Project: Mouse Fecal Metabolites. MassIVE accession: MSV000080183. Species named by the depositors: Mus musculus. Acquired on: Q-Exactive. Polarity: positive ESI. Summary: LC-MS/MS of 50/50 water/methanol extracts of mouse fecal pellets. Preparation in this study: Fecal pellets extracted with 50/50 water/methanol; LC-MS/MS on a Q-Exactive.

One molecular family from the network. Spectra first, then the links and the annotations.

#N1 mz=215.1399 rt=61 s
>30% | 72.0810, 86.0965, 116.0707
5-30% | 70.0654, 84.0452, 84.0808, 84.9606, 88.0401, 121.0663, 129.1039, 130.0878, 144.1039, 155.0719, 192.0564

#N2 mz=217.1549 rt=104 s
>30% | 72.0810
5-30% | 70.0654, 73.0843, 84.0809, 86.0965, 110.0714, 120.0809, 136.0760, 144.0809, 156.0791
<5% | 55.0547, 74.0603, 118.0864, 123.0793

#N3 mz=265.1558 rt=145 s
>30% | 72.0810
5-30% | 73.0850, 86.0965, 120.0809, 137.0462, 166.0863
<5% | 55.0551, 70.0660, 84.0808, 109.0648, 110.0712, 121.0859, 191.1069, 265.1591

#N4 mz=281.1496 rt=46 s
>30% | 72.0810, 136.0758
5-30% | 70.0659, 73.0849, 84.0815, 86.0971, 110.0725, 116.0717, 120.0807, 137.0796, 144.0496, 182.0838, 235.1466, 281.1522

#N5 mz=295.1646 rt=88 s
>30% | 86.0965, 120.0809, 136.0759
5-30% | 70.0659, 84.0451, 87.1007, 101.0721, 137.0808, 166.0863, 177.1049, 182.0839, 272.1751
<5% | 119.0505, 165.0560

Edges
N5 - N4: 14.0150 (+CH2)
N4 - N2: 63.9947 (+C4O)
N4 - N3: 15.9938 (+O)
N2 - N1: 2.0149 (+H2)

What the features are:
N5: C15H22N2O4, [M+H]+: H-Tyr-Leu-OH or an isomer (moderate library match). CC(C)CC(NC(=O)C(N)Cc1ccc(O)cc1)C(=O)O. (Carboxylic acids and derivatives)
N4: Diagnostic: 136.0758 tyrosine immonium, 72.0810 valine immonium. Level 3: C14H20N2O4 | [M+H]+ | Val-Tyr or isomer | CC(C)C(N)C(=O)NC(Cc1ccc(O)cc1)C(=O)O The isomer Tyrosyl-Valine (CC(C)C(NC(=O)C(N)Cc1ccc(O)cc1)C(=O)O) fits about as well. Compound class: Organic acids and derivatives > Carboxylic acids and derivatives.
N2: C10H21N2O3+; most likely C10H20N2O3 as [M+H]+. No structure assigned. Likely class: Carboxylic acids and derivatives. Confidence 0.98.
N3: C14H20N2O3, [M+H]+: Valylphenylalanine or an isomer (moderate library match). CC(C)C(N)C(=O)NC(Cc1ccccc1)C(=O)O. Compound class: Organic acids and derivatives > Carboxylic acids and derivatives.
N1: The ion is C10H19N2O3+. Likely class: Carboxylic acids and derivatives. Possibly formed in the source. Confidence 1.00.
